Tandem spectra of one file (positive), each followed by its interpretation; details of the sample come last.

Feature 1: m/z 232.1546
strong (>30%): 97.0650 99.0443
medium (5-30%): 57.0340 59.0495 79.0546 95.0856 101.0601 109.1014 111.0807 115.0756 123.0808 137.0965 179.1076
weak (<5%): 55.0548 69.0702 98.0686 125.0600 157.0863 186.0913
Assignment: Ion formula C11H22NO4+; adduct and structure open. Retention time: 185 s.
Annotated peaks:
  179.1076 C11H15O2+
  137.0965 C9H13O+
  123.0808 C8H11O+
  115.0756 C6H11O2+
  111.0807 C7H11O+
  109.1014 C8H13+
  101.0601 C5H9O2+
  99.0443 C5H7O2+
  97.0650 C6H9O+
  95.0856 C7H11+
  79.0546 C6H7+
  69.0702 C5H9+
  59.0495 C3H7O+
  57.0340 C3H5O+
  55.0548 C4H7+

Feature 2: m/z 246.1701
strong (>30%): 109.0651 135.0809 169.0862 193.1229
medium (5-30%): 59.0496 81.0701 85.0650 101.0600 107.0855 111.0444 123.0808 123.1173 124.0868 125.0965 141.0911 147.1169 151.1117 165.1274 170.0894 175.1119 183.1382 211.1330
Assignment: Ion formula C12H24NO4+; adduct and structure open. Retention time: 185 s.
Annotated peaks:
  211.1330 C12H19O3+
  193.1229 C12H17O2+
  183.1382 C11H19O2+
  175.1119 C12H15O+
  169.0862 C9H13O3+
  165.1274 C11H17O+
  151.1117 C10H15O+
  147.1169 C11H15+
  141.0911 C8H13O2+
  135.0809 C9H11O+
  125.0965 C8H13O+
  123.1173 C9H15+
  123.0808 C8H11O+
  111.0444 C6H7O2+
  109.0651 C7H9O+
  107.0855 C8H11+
  101.0600 C5H9O2+
  85.0650 C5H9O+
  81.0701 C6H9+
  59.0496 C3H7O+

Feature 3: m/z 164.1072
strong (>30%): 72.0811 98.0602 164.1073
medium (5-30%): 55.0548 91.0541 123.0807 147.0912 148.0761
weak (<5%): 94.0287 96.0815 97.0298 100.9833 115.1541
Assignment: Ion formula C10H14NO+; adduct and structure open. Retention time: 182 s.
Annotated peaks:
  164.1073 precursor
  148.0761 C9H10NO+
  123.0807 C8H11O+
  98.0602 C5H8NO+
  96.0815 C6H10N+
  94.0287 C5H4NO+
  91.0541 C7H7+
  72.0811 C4H10N+
  55.0548 C4H7+

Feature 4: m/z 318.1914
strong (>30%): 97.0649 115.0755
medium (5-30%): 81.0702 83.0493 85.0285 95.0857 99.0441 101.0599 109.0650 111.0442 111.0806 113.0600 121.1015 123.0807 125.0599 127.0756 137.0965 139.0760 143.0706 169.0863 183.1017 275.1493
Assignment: Ion formula C15H28NO6+; adduct and structure open. Retention time: 186 s.
Annotated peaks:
  275.1493 C13H23O6+
  183.1017 C10H15O3+
  169.0863 C9H13O3+
  143.0706 C7H11O3+
  139.0760 C8H11O2+
  137.0965 C9H13O+
  127.0756 C7H11O2+
  125.0599 C7H9O2+
  123.0807 C8H11O+
  121.1015 C9H13+
  115.0755 C6H11O2+
  113.0600 C6H9O2+
  111.0806 C7H11O+
  111.0442 C6H7O2+
  109.0650 C7H9O+
  101.0599 C5H9O2+
  99.0441 C5H7O2+
  97.0649 C6H9O+
  95.0857 C7H11+
  85.0285 C4H5O2+
  83.0493 C5H7O+
  81.0702 C6H9+

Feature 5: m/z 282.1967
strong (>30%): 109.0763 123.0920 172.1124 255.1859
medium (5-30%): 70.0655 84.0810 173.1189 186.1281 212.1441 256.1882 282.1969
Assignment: Ion formula C18H24N3+; adduct and structure open. Retention time: 175 s.
Annotated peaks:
  282.1969 precursor
  255.1859 C17H23N2+
  212.1441 C15H18N+
  186.1281 C13H16N+
  172.1124 C12H14N+
  123.0920 C7H11N2+
  109.0763 C6H9N2+
  84.0810 C5H10N+
  70.0655 C4H8N+

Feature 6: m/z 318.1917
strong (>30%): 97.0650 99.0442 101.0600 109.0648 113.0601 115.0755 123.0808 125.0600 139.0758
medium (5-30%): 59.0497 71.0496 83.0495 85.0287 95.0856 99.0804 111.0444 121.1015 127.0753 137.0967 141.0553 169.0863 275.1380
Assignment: Best ion formula, uncertain: C15H28NO6+. Retention time: 176 s.
Annotated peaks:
  169.0863 C9H13O3+
  141.0553 C7H9O3+
  139.0758 C8H11O2+
  137.0967 C9H13O+
  127.0753 C7H11O2+
  125.0600 C7H9O2+
  123.0808 C8H11O+
  121.1015 C9H13+
  115.0755 C6H11O2+
  113.0601 C6H9O2+
  111.0444 C6H7O2+
  109.0648 C7H9O+
  101.0600 C5H9O2+
  99.0804 C6H11O+
  99.0442 C5H7O2+
  97.0650 C6H9O+
  95.0856 C7H11+
  85.0287 C4H5O2+
  83.0495 C5H7O+
  71.0496 C4H7O+
  59.0497 C3H7O+

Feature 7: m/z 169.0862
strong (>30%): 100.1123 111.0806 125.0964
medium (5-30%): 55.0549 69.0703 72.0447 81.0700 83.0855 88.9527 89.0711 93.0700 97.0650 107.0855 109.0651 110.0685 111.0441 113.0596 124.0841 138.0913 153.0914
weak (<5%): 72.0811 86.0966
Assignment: Ion formula C9H13O3+; adduct and structure open. Retention time: 183 s.
Annotated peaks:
  125.0964 C8H13O+
  113.0596 C6H9O2+
  111.0806 C7H11O+
  111.0441 C6H7O2+
  109.0651 C7H9O+
  107.0855 C8H11+
  97.0650 C6H9O+
  93.0700 C7H9+
  83.0855 C6H11+
  81.0700 C6H9+
  69.0703 C5H9+
  55.0549 C4H7+

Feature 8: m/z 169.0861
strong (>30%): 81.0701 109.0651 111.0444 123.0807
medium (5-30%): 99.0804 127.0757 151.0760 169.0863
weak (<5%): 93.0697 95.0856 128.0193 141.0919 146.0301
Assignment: Ion formula C9H13O3+; adduct and structure open. Retention time: 185 s.
Annotated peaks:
  169.0863 precursor
  151.0760 C9H11O2+
  127.0757 C7H11O2+
  123.0807 C8H11O+
  111.0444 C6H7O2+
  109.0651 C7H9O+
  99.0804 C6H11O+
  81.0701 C6H9+

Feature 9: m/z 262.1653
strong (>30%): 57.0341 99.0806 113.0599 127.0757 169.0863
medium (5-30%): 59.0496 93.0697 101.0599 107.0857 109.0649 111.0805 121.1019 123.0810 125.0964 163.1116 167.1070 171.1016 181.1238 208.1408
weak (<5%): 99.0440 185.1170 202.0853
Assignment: Likely formula C12H20O5 ([M+NH4]+, ion C12H24NO5+). Retention time: 182 s.
Annotated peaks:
  185.1170 C10H17O3+
  171.1016 C9H15O3+
  169.0863 C9H13O3+
  167.1070 C10H15O2+
  163.1116 C11H15O+
  127.0757 C7H11O2+
  125.0964 C8H13O+
  123.0810 C8H11O+
  121.1019 C9H13+
  113.0599 C6H9O2+
  111.0805 C7H11O+
  109.0649 C7H9O+
  107.0857 C8H11+
  101.0599 C5H9O2+
  99.0806 C6H11O+
  99.0440 C5H7O2+
  93.0697 C7H9+
  59.0496 C3H7O+
  57.0341 C3H5O+

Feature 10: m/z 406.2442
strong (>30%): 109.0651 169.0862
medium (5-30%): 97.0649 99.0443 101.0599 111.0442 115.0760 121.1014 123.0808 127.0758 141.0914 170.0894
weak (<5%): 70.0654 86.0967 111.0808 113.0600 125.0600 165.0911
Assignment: Likely formula C19H32O8 ([M+NH4]+, ion C19H36NO8+). Retention time: 174 s.
Annotated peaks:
  169.0862 C9H13O3+
  141.0914 C8H13O2+
  127.0758 C7H11O2+
  123.0808 C8H11O+
  121.1014 C9H13+
  115.0760 C6H11O2+
  111.0808 C7H11O+
  111.0442 C6H7O2+
  109.0651 C7H9O+
  101.0599 C5H9O2+
  99.0443 C5H7O2+
  97.0649 C6H9O+

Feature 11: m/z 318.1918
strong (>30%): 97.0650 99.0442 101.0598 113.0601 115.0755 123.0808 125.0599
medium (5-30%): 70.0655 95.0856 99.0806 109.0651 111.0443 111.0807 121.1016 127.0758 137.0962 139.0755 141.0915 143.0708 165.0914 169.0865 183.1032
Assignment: Ion formula C15H28NO6+; adduct and structure open. Retention time: 182 s.
Annotated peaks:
  169.0865 C9H13O3+
  165.0914 C10H13O2+
  143.0708 C7H11O3+
  141.0915 C8H13O2+
  139.0755 C8H11O2+
  137.0962 C9H13O+
  127.0758 C7H11O2+
  125.0599 C7H9O2+
  123.0808 C8H11O+
  121.1016 C9H13+
  115.0755 C6H11O2+
  113.0601 C6H9O2+
  111.0807 C7H11O+
  111.0443 C6H7O2+
  109.0651 C7H9O+
  101.0598 C5H9O2+
  99.0806 C6H11O+
  99.0442 C5H7O2+
  97.0650 C6H9O+
  95.0856 C7H11+

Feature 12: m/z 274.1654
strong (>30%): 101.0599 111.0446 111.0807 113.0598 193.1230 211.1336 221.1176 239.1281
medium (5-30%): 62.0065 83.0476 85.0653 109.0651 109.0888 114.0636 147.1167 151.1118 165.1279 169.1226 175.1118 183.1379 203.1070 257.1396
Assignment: Ion formula C13H24NO5+; adduct and structure open. Retention time: 179 s.
Annotated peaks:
  257.1396 C13H21O5+
  239.1281 C13H19O4+
  221.1176 C13H17O3+
  211.1336 C12H19O3+
  203.1070 C13H15O2+
  193.1230 C12H17O2+
  183.1379 C11H19O2+
  175.1118 C12H15O+
  169.1226 C10H17O2+
  165.1279 C11H17O+
  151.1118 C10H15O+
  147.1167 C11H15+
  113.0598 C6H9O2+
  111.0807 C7H11O+
  111.0446 C6H7O2+
  109.0651 C7H9O+
  101.0599 C5H9O2+
  85.0653 C5H9O+

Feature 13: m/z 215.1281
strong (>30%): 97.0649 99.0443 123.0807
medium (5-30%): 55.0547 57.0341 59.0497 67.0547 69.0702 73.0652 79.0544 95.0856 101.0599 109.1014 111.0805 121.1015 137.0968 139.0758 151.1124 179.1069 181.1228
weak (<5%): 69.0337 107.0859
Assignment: Ion formula C11H19O4+; adduct and structure open. Retention time: 185 s.
Annotated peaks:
  179.1069 C11H15O2+
  151.1124 C10H15O+
  139.0758 C8H11O2+
  137.0968 C9H13O+
  123.0807 C8H11O+
  121.1015 C9H13+
  111.0805 C7H11O+
  109.1014 C8H13+
  107.0859 C8H11+
  101.0599 C5H9O2+
  99.0443 C5H7O2+
  97.0649 C6H9O+
  95.0856 C7H11+
  79.0544 C6H7+
  73.0652 C4H9O+
  69.0702 C5H9+
  69.0337 C4H5O+
  67.0547 C5H7+
  59.0497 C3H7O+
  57.0341 C3H5O+
  55.0547 C4H7+

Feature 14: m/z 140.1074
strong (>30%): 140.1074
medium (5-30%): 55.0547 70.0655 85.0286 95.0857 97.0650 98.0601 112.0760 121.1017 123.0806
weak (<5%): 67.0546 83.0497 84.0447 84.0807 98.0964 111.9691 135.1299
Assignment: Ion formula C8H14NO+; adduct and structure open. Retention time: 175 s.
Annotated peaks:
  140.1074 precursor
  123.0806 C8H11O+
  112.0760 C6H10NO+
  98.0964 C6H12N+
  98.0601 C5H8NO+
  97.0650 C6H9O+
  95.0857 C7H11+
  84.0807 C5H10N+
  84.0447 C4H6NO+
  83.0497 C5H7O+
  70.0655 C4H8N+
  67.0546 C5H7+
  55.0547 C4H7+

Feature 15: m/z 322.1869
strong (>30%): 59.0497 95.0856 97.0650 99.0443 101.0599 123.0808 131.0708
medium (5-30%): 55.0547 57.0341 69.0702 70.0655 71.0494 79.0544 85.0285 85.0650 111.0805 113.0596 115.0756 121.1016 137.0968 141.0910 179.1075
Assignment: Likely formula C14H24O7 ([M+NH4]+, ion C14H28NO7+). Retention time: 181 s.
Annotated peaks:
  179.1075 C11H15O2+
  141.0910 C8H13O2+
  137.0968 C9H13O+
  131.0708 C6H11O3+
  123.0808 C8H11O+
  121.1016 C9H13+
  115.0756 C6H11O2+
  113.0596 C6H9O2+
  111.0805 C7H11O+
  101.0599 C5H9O2+
  99.0443 C5H7O2+
  97.0650 C6H9O+
  95.0856 C7H11+
  85.0650 C5H9O+
  85.0285 C4H5O2+
  79.0544 C6H7+
  71.0494 C4H7O+
  69.0702 C5H9+
  59.0497 C3H7O+
  57.0341 C3H5O+
  55.0547 C4H7+

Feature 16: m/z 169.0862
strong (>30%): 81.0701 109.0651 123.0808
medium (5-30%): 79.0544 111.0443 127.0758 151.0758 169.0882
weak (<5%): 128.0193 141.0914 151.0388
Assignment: Ion formula C9H13O3+; adduct and structure open. Retention time: 180 s.
Annotated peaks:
  169.0882 precursor
  151.0758 C9H11O2+
  127.0758 C7H11O2+
  123.0808 C8H11O+
  111.0443 C6H7O2+
  109.0651 C7H9O+
  81.0701 C6H9+
  79.0544 C6H7+

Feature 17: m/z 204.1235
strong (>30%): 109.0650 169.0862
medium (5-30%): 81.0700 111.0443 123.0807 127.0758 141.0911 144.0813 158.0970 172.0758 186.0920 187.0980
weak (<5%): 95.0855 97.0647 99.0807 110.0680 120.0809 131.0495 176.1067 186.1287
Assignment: Likely formula C9H14O4 ([M+NH4]+, ion C9H18NO4+). Likely class: Lactones. Retention time: 183 s.
Annotated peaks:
  169.0862 C9H13O3+
  141.0911 C8H13O2+
  127.0758 C7H11O2+
  123.0807 C8H11O+
  111.0443 C6H7O2+
  109.0650 C7H9O+
  99.0807 C6H11O+
  95.0855 C7H11+
  81.0700 C6H9+
Possible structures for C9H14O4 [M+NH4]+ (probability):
  3-(2,2-dimethyl-5-oxooxolan-3-yl)propanoic acid, CC1(C)OC(=O)CC1CCC(=O)O 0.06
  3-hydroxy-5,5-dimethyl-3-(2-oxopropyl)oxolan-2-one, CC(=O)CC1(O)CC(C)(C)OC1=O 0.04
  none of these 0.90

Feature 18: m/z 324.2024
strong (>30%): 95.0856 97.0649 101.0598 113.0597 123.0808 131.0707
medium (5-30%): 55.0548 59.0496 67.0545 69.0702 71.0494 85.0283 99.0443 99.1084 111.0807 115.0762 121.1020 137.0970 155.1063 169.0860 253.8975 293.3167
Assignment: Likely formula C14H26O7 ([M+NH4]+, ion C14H30NO7+). Retention time: 176 s.
Annotated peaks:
  169.0860 C9H13O3+
  155.1063 C9H15O2+
  137.0970 C9H13O+
  131.0707 C6H11O3+
  123.0808 C8H11O+
  121.1020 C9H13+
  115.0762 C6H11O2+
  113.0597 C6H9O2+
  111.0807 C7H11O+
  101.0598 C5H9O2+
  99.0443 C5H7O2+
  97.0649 C6H9O+
  95.0856 C7H11+
  85.0283 C4H5O2+
  71.0494 C4H7O+
  69.0702 C5H9+
  67.0545 C5H7+
  59.0496 C3H7O+
  55.0548 C4H7+

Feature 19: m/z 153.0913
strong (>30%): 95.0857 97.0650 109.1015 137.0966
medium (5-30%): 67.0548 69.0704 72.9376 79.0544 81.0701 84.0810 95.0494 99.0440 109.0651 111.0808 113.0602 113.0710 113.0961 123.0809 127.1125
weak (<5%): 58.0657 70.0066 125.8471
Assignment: Ion formula C9H13O2+; adduct and structure open. Retention time: 175 s.
Annotated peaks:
  123.0809 C8H11O+
  113.0602 C6H9O2+
  111.0808 C7H11O+
  109.1015 C8H13+
  109.0651 C7H9O+
  99.0440 C5H7O2+
  97.0650 C6H9O+
  95.0857 C7H11+
  95.0494 C6H7O+
  81.0701 C6H9+
  79.0544 C6H7+
  69.0704 C5H9+
  67.0548 C5H7+

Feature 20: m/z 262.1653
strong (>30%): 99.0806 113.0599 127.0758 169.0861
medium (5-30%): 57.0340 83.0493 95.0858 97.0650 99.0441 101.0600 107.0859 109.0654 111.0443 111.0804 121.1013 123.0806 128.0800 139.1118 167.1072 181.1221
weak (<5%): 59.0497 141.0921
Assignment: Likely formula C12H20O5 ([M+NH4]+, ion C12H24NO5+). Retention time: 177 s.
Annotated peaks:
  181.1221 C11H17O2+
  169.0861 C9H13O3+
  167.1072 C10H15O2+
  141.0921 C8H13O2+
  139.1118 C9H15O+
  127.0758 C7H11O2+
  123.0806 C8H11O+
  121.1013 C9H13+
  113.0599 C6H9O2+
  111.0804 C7H11O+
  111.0443 C6H7O2+
  109.0654 C7H9O+
  107.0859 C8H11+
  101.0600 C5H9O2+
  99.0806 C6H11O+
  99.0441 C5H7O2+
  97.0650 C6H9O+
  95.0858 C7H11+
  83.0493 C5H7O+
  59.0497 C3H7O+
  57.0340 C3H5O+

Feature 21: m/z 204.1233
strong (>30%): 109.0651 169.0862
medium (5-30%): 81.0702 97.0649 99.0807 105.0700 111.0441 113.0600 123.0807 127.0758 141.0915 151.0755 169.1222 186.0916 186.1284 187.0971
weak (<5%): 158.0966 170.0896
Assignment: Ion formula C9H18NO4+; adduct and structure open. Likely class: Lactones. Retention time: 176 s.
Annotated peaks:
  187.0971 C9H15O4+
  169.0862 C9H13O3+
  151.0755 C9H11O2+
  141.0915 C8H13O2+
  127.0758 C7H11O2+
  123.0807 C8H11O+
  113.0600 C6H9O2+
  111.0441 C6H7O2+
  109.0651 C7H9O+
  105.0700 C8H9+
  99.0807 C6H11O+
  97.0649 C6H9O+
  81.0702 C6H9+

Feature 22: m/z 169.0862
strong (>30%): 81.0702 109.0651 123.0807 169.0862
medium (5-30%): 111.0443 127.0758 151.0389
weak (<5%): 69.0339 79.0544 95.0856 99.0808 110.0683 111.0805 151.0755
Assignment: Ion formula C9H13O3+; adduct and structure open. Retention time: 175 s.
Annotated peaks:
  169.0862 precursor
  127.0758 C7H11O2+
  123.0807 C8H11O+
  111.0443 C6H7O2+
  109.0651 C7H9O+
  95.0856 C7H11+
  81.0702 C6H9+

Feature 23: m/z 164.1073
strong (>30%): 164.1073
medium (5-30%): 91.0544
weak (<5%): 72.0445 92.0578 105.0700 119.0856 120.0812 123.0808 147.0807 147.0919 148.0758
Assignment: Ion formula C10H14NO+; adduct and structure open. Retention time: 180 s.
Annotated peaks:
  164.1073 precursor
  148.0758 C9H10NO+
  147.0807 C10H11O+
  123.0808 C8H11O+
  119.0856 C9H11+
  105.0700 C8H9+
  91.0544 C7H7+
  72.0445 C3H6NO+

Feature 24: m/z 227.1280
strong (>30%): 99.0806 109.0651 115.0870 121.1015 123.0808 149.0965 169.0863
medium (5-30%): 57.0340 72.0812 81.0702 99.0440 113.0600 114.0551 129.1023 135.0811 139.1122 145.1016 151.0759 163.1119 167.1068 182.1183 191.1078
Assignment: Level 4: C12H19O4+. Retention time: 181 s.
Annotated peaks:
  191.1078 C12H15O2+
  169.0863 C9H13O3+
  167.1068 C10H15O2+
  163.1119 C11H15O+
  151.0759 C9H11O2+
  149.0965 C10H13O+
  145.1016 C11H13+
  139.1122 C9H15O+
  135.0811 C9H11O+
  123.0808 C8H11O+
  121.1015 C9H13+
  113.0600 C6H9O2+
  109.0651 C7H9O+
  99.0806 C6H11O+
  99.0440 C5H7O2+
  81.0702 C6H9+
  57.0340 C3H5O+

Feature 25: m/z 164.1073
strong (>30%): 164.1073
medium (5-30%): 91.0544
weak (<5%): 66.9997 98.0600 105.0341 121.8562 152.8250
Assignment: Likely formula C10H13NO ([M+H]+, ion C10H14NO+). Retention time: 181 s.
Annotated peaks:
  164.1073 precursor
  105.0341 C7H5O+
  98.0600 C5H8NO+
  91.0544 C7H7+
Possible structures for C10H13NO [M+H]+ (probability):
  N-Ethylphenylacetamide, CCNC(=O)Cc1ccccc1 0.10
  Formetorex, CC(Cc1ccccc1)NC=O 0.07
  2-(benzylamino)propanal, CC(C=O)NCc1ccccc1 0.04
  N,N-Dimethyl-2-phenylacetamide, CN(C)C(=O)Cc1ccccc1 0.04
  none of these 0.75

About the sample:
Organism: Homo sapiens
Mass spectrometer: Q Exactive
Run details: material: tooth crown (enamel and dentin); method: C18 LC-MS/MS positive mode DDA, Q Exactive; treatment: peroxymonosulfate bleaching
Study: phase 3 300 human teeth samples
